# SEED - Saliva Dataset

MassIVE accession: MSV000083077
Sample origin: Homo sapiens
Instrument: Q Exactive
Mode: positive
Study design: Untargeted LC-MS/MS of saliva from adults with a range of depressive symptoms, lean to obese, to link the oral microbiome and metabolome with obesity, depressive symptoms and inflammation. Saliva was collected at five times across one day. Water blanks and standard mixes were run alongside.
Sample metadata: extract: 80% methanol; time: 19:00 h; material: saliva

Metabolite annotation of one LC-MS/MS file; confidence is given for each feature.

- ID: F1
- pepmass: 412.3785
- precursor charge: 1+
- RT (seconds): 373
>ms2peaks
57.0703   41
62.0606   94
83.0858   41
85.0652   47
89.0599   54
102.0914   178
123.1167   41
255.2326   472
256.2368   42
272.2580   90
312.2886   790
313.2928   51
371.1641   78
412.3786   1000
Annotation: C25H50NO3+; most likely C25H49NO3 as [M+H]+. No structure assigned. Class: Fatty Acyls.
Possible structures for C25H49NO3 [M+H]+ (probability): CCCCCCCCCCCCCC(=O)OCCN1C(C)(C)CC(O)CC1(C)C (in silico) 0.18 | none of these 0.82
Assigned peaks: 412.3786 C25H50NO3+ precursor | 312.2886 C19H38NO2+ | 272.2580 C16H34NO2+ | 255.2326 C16H31O2+ | 123.1167 C9H15+ | 102.0914 C5H12NO+ | 85.0652 C5H9O+ | 83.0858 C6H11+ | 62.0606 C2H8NO+ | 57.0703 C4H9+

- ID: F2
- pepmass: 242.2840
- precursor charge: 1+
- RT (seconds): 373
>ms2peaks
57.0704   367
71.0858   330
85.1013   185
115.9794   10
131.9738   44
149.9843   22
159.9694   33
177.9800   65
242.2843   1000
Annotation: Ion formula C16H36N+; adduct and structure open. Class: Organonitrogen compounds.
Assigned peaks: 242.2843 C16H36N+ precursor | 85.1013 C6H13+ | 71.0858 C5H11+ | 57.0704 C4H9+

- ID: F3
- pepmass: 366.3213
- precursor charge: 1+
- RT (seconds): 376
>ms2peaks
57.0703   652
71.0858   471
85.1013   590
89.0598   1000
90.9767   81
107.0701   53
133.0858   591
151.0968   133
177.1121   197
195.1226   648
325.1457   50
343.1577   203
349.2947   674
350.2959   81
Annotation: C19H44NO5+; most likely C19H40O5 as [M+NH4]+. No structure assigned. Class: Organooxygen compounds.
Possible structures for C19H40O5 [M+NH4]+ (probability): 2-[2-[2-(2-undecoxyethoxy)ethoxy]ethoxy]ethanol, CCCCCCCCCCCOCCOCCOCCOCCO 0.50 | 2-[2-[2-[2-(9-methyldecoxy)ethoxy]ethoxy]ethoxy]ethanol, CC(C)CCCCCCCCOCCOCCOCCOCCO 0.04 | none of these 0.46
Assigned peaks: 349.2947 C19H41O5+ (NH3 lost) | 195.1226 C8H19O5+ | 151.0968 C6H15O4+ | 107.0701 C4H11O3+ | 85.1013 C6H13+ | 71.0858 C5H11+ | 57.0703 C4H9+

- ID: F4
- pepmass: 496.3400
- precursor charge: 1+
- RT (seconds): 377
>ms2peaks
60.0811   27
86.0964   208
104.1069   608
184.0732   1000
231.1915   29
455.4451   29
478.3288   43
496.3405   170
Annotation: Level 3: LPC 16:0 | C24H50NO7P | [M+H]+. The spectrum gives chain length, not branching or attachment site.
Assigned peaks: 496.3405 C24H51NO7P+ precursor | 478.3288 C24H49NO6P+ (H2O lost) | 184.0732 C5H15NO4P+ | 104.1069 C5H14NO+ | 86.0964 C5H12N+

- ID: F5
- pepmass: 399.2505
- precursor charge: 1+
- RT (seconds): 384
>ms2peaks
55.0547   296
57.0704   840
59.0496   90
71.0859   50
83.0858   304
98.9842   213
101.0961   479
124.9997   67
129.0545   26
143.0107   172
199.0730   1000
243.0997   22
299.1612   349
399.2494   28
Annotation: C18H39O7P, seen as [M+H]+; assigned to Tri(butoxyethyl)phosphate, CCCCOCCOP(=O)(OCCOCCCC)OCCOCCCC. Class: Organic phosphoric acids and derivatives.
Possible structures for C18H39O7P [M+H]+ (probability): Tri(butoxyethyl)phosphate, CCCCOCCOP(=O)(OCCOCCCC)OCCOCCCC 0.97 | none of these 0.03
Assigned peaks: 399.2494 C18H40O7P+ precursor | 299.1612 C12H28O6P+ (*OP(=O)(OCCOCCCC)OCCOCCCC) | 199.0730 C6H16O5P+ | 143.0107 C2H8O5P+ | 124.9997 C2H6O4P+ | 101.0961 C6H13O+ (*CCOCCCC) | 98.9842 H4O4P+ | 83.0858 C6H11+ | 71.0859 C5H11+ | 59.0496 C3H7O+ | 57.0704 C4H9+ (*CCCC) | 55.0547 C4H7+

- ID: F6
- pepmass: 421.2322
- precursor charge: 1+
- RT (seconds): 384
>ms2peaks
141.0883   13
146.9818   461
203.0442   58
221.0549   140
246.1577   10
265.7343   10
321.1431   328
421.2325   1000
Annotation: C18H39NaO7P+; most likely C18H39O7P as [M+Na]+. No structure assigned. Class: Organic phosphoric acids and derivatives.
Possible structures for C18H39O7P [M+Na]+ (probability): Tri(butoxyethyl)phosphate, CCCCOCCOP(=O)(OCCOCCCC)OCCOCCCC 0.17 | none of these 0.83
Assigned peaks: 421.2325 C18H39NaO7P+ precursor | 321.1431 C12H27NaO6P+ | 221.0549 C6H15NaO5P+ | 203.0442 C6H13NaO4P+ | 146.9818 C2H5NaO4P+

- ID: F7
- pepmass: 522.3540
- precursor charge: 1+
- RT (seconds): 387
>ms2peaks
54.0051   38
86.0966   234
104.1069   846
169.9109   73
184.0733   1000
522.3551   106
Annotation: Fragments are those of a lysophosphatidylcholine. Mass fits LPC 18:1, C26H52NO7P, as [M+H]+.
Assigned peaks: 522.3551 C26H53NO7P+ precursor | 184.0733 C5H15NO4P+ | 104.1069 C5H14NO+ | 86.0966 C5H12N+

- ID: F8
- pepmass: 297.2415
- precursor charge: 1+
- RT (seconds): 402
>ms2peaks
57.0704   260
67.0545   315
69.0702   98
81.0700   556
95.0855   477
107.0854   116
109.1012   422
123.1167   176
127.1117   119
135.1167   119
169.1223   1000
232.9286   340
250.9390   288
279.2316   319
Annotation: Ion formula C18H33O3+; adduct and structure open.
Assigned peaks: 279.2316 C18H31O2+ (H2O lost) | 169.1223 C10H17O2+ | 135.1167 C10H15+ | 127.1117 C8H15O+ | 123.1167 C9H15+ | 109.1012 C8H13+ | 107.0854 C8H11+ | 95.0855 C7H11+ | 81.0700 C6H9+ | 69.0702 C5H9+ | 67.0545 C5H7+ | 57.0704 C4H9+

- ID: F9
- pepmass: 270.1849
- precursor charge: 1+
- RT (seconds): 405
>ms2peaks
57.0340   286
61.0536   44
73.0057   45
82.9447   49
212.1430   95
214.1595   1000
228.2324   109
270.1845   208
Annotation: C18H24NO+; most likely C18H23NO as [M+H]+. No structure assigned.
Assigned peaks: 270.1845 C18H24NO+ precursor | 214.1595 C15H20N+ (C3H4O lost) | 212.1430 C15H18N+ (C3H6O lost) | 57.0340 C3H5O+

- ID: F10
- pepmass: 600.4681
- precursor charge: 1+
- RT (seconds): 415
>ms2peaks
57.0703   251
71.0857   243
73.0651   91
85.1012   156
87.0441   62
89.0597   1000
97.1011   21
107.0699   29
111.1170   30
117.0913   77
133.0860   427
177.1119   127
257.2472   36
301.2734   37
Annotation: Neutral formula C30H62O10 ([M+NH4]+); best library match Polidocanol, SMILES C(CCCC)CCCCCCCOCCOCCOCCOCCOCCOCCOCCOCCOCCO. The spectrum does not place double bonds or branches. Compound class: Organic oxygen compounds / Organooxygen compounds.
Assigned peaks: 301.2734 C18H37O3+ | 257.2472 C16H33O2+ | 177.1119 C8H17O4+ | 133.0860 C6H13O3+ | 117.0913 C6H13O2+ | 89.0597 C4H9O2+ | 85.1012 C6H13+ | 73.0651 C4H9O+ | 71.0857 C5H11+ | 57.0703 C4H9+

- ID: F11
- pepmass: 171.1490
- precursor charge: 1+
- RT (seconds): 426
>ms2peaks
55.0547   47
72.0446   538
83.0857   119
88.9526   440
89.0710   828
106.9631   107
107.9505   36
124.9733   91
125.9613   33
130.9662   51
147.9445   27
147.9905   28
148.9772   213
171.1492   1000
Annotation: Ion formula C9H19N2O+; adduct and structure open.
Possible structures for C9H18N2O [M+H]+ (probability): 3-Cyclohexyl-1,1-dimethylurea, CN(C)C(=O)NC1CCCCC1 0.37 | none of these 0.63
Assigned peaks: 171.1492 C9H19N2O+ precursor | 89.0710 C3H9N2O+ (C6H10 lost) | 83.0857 C6H11+ (C3H8N2O lost) | 72.0446 C3H6NO+ (C6H13N lost) | 55.0547 C4H7+

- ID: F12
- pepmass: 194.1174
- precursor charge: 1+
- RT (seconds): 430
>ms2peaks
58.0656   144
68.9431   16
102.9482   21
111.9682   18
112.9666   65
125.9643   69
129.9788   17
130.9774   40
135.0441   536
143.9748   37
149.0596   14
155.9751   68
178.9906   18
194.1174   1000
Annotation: Ion formula C11H16NO2+; adduct and structure open.
Assigned peaks: 194.1174 C11H16NO2+ precursor | 135.0441 C8H7O2+ (C3H9N lost) | 58.0656 C3H8N+

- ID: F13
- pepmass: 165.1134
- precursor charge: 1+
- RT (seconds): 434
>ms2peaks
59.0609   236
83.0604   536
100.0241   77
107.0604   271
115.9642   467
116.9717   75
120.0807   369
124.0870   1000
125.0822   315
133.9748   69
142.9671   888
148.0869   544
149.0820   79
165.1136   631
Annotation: Ion formula C8H13N4+; adduct and structure open.
Assigned peaks: 165.1136 C8H13N4+ precursor | 149.0820 C7H9N4+ (CH4 lost) | 148.0869 C8H10N3+ (NH3 lost) | 125.0822 C5H9N4+ (C3H4 lost) | 124.0870 C6H10N3+ (C2H3N lost) | 107.0604 C6H7N2+ (C2H6N2 lost) | 83.0604 C4H7N2+ (C4H6N2 lost) | 59.0609 C2H7N2+

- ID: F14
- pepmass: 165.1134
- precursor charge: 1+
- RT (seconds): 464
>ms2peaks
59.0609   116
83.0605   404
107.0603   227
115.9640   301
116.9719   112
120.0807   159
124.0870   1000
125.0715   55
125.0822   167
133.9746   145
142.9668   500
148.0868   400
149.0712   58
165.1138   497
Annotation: Ion formula C8H13N4+; adduct and structure open.
Assigned peaks: 165.1138 C8H13N4+ precursor | 148.0868 C8H10N3+ (NH3 lost) | 125.0822 C5H9N4+ (C3H4 lost) | 124.0870 C6H10N3+ (C2H3N lost) | 107.0603 C6H7N2+ (C2H6N2 lost) | 83.0605 C4H7N2+ (C4H6N2 lost) | 59.0609 C2H7N2+

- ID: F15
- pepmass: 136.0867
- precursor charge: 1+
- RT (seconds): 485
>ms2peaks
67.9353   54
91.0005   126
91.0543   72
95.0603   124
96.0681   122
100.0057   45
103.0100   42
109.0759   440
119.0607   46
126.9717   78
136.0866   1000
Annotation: Ion formula C7H10N3+; adduct and structure open.
Assigned peaks: 136.0866 C7H10N3+ precursor | 119.0607 C7H7N2+ (NH3 lost) | 109.0759 C6H9N2+ (HCN lost) | 95.0603 C5H7N2+ (C2H3N lost)

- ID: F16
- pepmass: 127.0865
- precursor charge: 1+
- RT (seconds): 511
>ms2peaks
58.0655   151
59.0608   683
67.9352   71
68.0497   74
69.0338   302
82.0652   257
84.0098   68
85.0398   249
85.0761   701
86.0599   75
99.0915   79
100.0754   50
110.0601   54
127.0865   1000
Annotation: Ion formula C6H11N2O+; adduct and structure open.
Assigned peaks: 127.0865 C6H11N2O+ precursor | 110.0601 C6H8NO+ (NH3 lost) | 100.0754 C5H10NO+ (HCN lost) | 99.0915 C5H11N2+ (CO lost) | 86.0599 C4H8NO+ (C2H3N lost) | 85.0761 C4H9N2+ (C2H2O lost) | 85.0398 C3H5N2O+ (C3H6 lost) | 82.0652 C5H8N+ (CH3NO lost) | 69.0338 C4H5O+ (C2H6N2 lost) | 68.0497 C4H6N+ (C2H5NO lost) | 59.0608 C2H7N2+ (C4H4O lost) | 58.0655 C3H8N+ (C3H3NO lost)

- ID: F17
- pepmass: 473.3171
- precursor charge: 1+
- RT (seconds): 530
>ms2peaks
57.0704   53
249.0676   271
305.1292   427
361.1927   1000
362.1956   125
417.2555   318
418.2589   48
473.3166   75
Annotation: C29H46O3P+; most likely C29H45O3P as [M+H]+. No structure assigned. Class: Benzene and substituted derivatives.
Possible structures for C29H45O3P [M+H]+ (probability): CC(C)(C)c1ccc(OP(C)(=O)Oc2ccc(C(C)(C)C)cc2C(C)(C)C)c(C(C)(C)C)c1 0.25 | bis(2,4-ditert-butylphenyl) methyl phosphite, COP(Oc1ccc(C(C)(C)C)cc1C(C)(C)C)Oc1ccc(C(C)(C)C)cc1C(C)(C)C 0.14 | Cc1cc(C(C)(C)C)c(OP(O)Oc2ccc(C(C)(C)C)cc2C(C)(C)C)c(C(C)(C)C)c1 0.11 | none of these 0.50
Assigned peaks: 473.3166 C29H46O3P+ precursor | 417.2555 C25H38O3P+ (C4H8 lost) | 361.1927 C21H30O3P+ | 305.1292 C17H22O3P+ | 249.0676 C13H14O3P+ | 57.0704 C4H9+

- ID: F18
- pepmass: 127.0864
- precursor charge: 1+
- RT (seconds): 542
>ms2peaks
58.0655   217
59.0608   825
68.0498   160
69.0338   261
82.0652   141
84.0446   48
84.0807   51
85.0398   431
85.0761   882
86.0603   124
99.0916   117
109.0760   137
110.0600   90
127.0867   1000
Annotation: Ion formula C6H11N2O+; adduct and structure open.
Assigned peaks: 127.0867 C6H11N2O+ precursor | 110.0600 C6H8NO+ (NH3 lost) | 109.0760 C6H9N2+ (H2O lost) | 99.0916 C5H11N2+ (CO lost) | 86.0603 C4H8NO+ (C2H3N lost) | 85.0761 C4H9N2+ (C2H2O lost) | 85.0398 C3H5N2O+ (C3H6 lost) | 84.0807 C5H10N+ (HNCO lost) | 84.0446 C4H6NO+ (C2H5N lost) | 82.0652 C5H8N+ (CH3NO lost) | 69.0338 C4H5O+ (C2H6N2 lost) | 68.0498 C4H6N+ (C2H5NO lost) | 59.0608 C2H7N2+ (C4H4O lost) | 58.0655 C3H8N+ (C3H3NO lost)

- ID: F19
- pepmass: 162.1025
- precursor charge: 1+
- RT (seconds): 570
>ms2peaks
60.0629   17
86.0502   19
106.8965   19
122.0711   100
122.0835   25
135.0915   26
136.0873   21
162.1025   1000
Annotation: Ion formula C9H12N3+; adduct and structure open.
Assigned peaks: 162.1025 C9H12N3+ precursor | 136.0873 C7H10N3+ (C2H2 lost) | 135.0915 C8H11N2+ (HCN lost) | 122.0835 C7H10N2+• | 122.0711 C6H8N3+ (C3H4 lost)

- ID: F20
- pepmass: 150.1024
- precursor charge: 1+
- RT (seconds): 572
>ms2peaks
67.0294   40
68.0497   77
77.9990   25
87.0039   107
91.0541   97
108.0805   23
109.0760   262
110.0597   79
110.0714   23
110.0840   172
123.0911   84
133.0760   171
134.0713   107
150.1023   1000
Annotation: Ion formula C8H12N3+; adduct and structure open.
Assigned peaks: 150.1023 C8H12N3+ precursor | 134.0713 C7H8N3+ (CH4 lost) | 133.0760 C8H9N2+ (NH3 lost) | 123.0911 C7H11N2+ (HCN lost) | 110.0714 C5H8N3+ (C3H4 lost) | 109.0760 C6H9N2+ (C2H3N lost) | 108.0805 C7H10N+ (CH2N2 lost) | 91.0541 C7H7+ (CH5N3 lost) | 68.0497 C4H6N+ (C4H6N2 lost) | 67.0294 C3H3N2+ (C5H9N lost)

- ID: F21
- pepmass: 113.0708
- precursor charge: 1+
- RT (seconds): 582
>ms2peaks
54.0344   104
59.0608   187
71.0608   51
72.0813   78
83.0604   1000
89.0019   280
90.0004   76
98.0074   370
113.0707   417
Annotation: C5H9N2O+; most likely C5H8N2O as [M+H]+. No structure assigned.
Assigned peaks: 113.0707 C5H9N2O+ precursor | 83.0604 C4H7N2+ (CH2O lost) | 71.0608 C3H7N2+ (C2H2O lost) | 59.0608 C2H7N2+ (C3H2O lost) | 54.0344 C3H4N+ (C2H5NO lost)

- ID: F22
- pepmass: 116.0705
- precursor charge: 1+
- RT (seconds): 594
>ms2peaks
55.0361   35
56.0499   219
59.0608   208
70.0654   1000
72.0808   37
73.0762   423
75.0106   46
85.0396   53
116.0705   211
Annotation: C5H9NO2, seen as [M+H]+; assigned to Proline, O=C(O)C1CCCN1. Class: Carboxylic acids and derivatives.
Possible structures for C5H9NO2 [M+H]+ (probability): Proline, O=C(O)C1CCCN1 0.92 | none of these 0.08
Assigned peaks: 116.0705 C5H10NO2+ precursor | 70.0654 C4H8N+ pyrrolinium (proline/pyrrolidine immonium) | 56.0499 C3H6N+ (C2H4O2 lost)

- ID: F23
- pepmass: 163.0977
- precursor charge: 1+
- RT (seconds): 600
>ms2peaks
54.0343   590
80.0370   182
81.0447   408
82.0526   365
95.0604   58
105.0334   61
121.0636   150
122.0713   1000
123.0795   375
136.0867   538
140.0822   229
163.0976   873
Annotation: Ion formula C8H11N4+; adduct and structure open.
Assigned peaks: 163.0976 C8H11N4+ precursor | 136.0867 C7H10N3+ (HCN lost) | 123.0795 C6H9N3+• | 122.0713 C6H8N3+ (C2H3N lost) | 121.0636 C6H7N3+• | 95.0604 C5H7N2+ (C3H4N2 lost) | 81.0447 C4H5N2+ (C4H6N2 lost) | 80.0370 C4H4N2+• | 54.0343 C3H4N+

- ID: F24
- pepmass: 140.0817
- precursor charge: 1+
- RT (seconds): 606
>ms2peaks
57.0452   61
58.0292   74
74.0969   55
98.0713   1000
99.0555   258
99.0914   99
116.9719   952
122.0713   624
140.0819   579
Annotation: C6H10N3O+; most likely C6H9N3O as [M+H]+. No structure assigned. Class: Organonitrogen compounds.
Possible structures (probability): N-(1-methylpyrazol-4-yl)acetamide, CC(=O)Nc1cnn(C)c1 as [M+H]+ 0.07 | N-(3-methyl-1H-imidazol-3-ium-5-yl)acetamide, CC(=O)Nc1c[n+](C)c[nH]1 as [M+H]+ 0.04 | none of these 0.89
Assigned peaks: 140.0819 C6H10N3O+ precursor | 122.0713 C6H8N3+ (H2O lost) | 99.0555 C4H7N2O+ (C2H3N lost) | 98.0713 C4H8N3+ (C2H2O lost) | 58.0292 C2H4NO+ (C4H6N2 lost) | 57.0452 C2H5N2+ (C4H5NO lost)

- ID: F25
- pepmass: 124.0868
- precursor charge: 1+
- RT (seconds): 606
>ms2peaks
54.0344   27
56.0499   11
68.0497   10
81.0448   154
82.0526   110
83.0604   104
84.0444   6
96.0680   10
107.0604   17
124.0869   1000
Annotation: Ion formula C6H10N3+; adduct and structure open.
Assigned peaks: 124.0869 C6H10N3+ precursor | 107.0604 C6H7N2+ (NH3 lost) | 83.0604 C4H7N2+ (C2H3N lost) | 81.0448 C4H5N2+ (C2H5N lost) | 68.0497 C4H6N+ (C2H4N2 lost) | 56.0499 C3H6N+ (C3H4N2 lost) | 54.0344 C3H4N+ (C3H6N2 lost)

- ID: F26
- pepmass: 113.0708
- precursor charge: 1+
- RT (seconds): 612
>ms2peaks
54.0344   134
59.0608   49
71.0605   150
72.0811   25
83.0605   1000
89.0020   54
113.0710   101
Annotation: Ion formula C5H9N2O+; adduct and structure open.
Possible structures for C5H8N2O [M+H]+ (probability): 2H-pyrimidin-1-ylmethanol, OCN1C=CC=NC1 0.24 | N#CCCN1COC1 (in silico) 0.03 | none of these 0.73
Assigned peaks: 113.0710 C5H9N2O+ precursor | 83.0605 C4H7N2+ (CH2O lost) | 71.0605 C3H7N2+ (C2H2O lost) | 59.0608 C2H7N2+ (C3H2O lost) | 54.0344 C3H4N+ (C2H5NO lost)

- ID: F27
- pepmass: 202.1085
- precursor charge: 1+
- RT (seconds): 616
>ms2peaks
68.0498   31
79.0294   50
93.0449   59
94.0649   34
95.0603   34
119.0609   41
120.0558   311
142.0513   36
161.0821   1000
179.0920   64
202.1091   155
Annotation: Ion formula C10H12N5+; adduct and structure open.
Assigned peaks: 202.1091 C10H12N5+ precursor | 161.0821 C8H9N4+ (C2H3N lost) | 120.0558 C6H6N3+ (C4H6N2 lost) | 119.0609 C7H7N2+ (C3H5N3 lost) | 93.0449 C5H5N2+ | 79.0294 C4H3N2+

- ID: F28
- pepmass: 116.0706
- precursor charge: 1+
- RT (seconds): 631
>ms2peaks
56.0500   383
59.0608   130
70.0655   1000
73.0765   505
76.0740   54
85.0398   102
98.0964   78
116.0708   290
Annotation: C5H9NO2, seen as [M+H]+; assigned to Proline, O=C(O)C1CCCN1. Class: Carboxylic acids and derivatives.
Possible structures for C5H9NO2 [M+H]+ (probability): Proline, O=C(O)C1CCCN1 0.92 | none of these 0.08
Assigned peaks: 116.0708 C5H10NO2+ precursor | 70.0655 C4H8N+ pyrrolinium (proline/pyrrolidine immonium) | 56.0500 C3H6N+ (C2H4O2 lost)

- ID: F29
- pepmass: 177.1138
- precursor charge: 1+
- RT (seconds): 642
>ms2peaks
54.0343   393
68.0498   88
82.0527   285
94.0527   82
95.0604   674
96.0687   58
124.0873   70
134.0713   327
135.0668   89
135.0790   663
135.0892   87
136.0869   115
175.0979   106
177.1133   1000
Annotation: C9H13N4+; most likely C9H12N4 as [M+H]+. No structure assigned.
Assigned peaks: 177.1133 C9H13N4+ precursor | 136.0869 C7H10N3+ (C2H3N lost) | 135.0790 C7H9N3+• | 135.0668 C6H7N4+ (C3H6 lost) | 134.0713 C7H8N3+ (C2H5N lost) | 124.0873 C6H10N3+ (C3H3N lost) | 95.0604 C5H7N2+ (C4H6N2 lost) | 94.0527 C5H6N2+• | 68.0498 C4H6N+ | 54.0343 C3H4N+

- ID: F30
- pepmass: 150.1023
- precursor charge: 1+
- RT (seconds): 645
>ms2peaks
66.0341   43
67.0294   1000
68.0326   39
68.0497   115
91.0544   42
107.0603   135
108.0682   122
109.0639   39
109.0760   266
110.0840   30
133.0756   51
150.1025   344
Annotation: Ion formula C8H12N3+; adduct and structure open.
Assigned peaks: 150.1025 C8H12N3+ precursor | 133.0756 C8H9N2+ (NH3 lost) | 109.0760 C6H9N2+ (C2H3N lost) | 108.0682 C6H8N2+• | 107.0603 C6H7N2+ (C2H5N lost) | 91.0544 C7H7+ (CH5N3 lost) | 68.0497 C4H6N+ (C4H6N2 lost) | 67.0294 C3H3N2+ (C5H9N lost) | 66.0341 C4H4N+ (C4H8N2 lost)
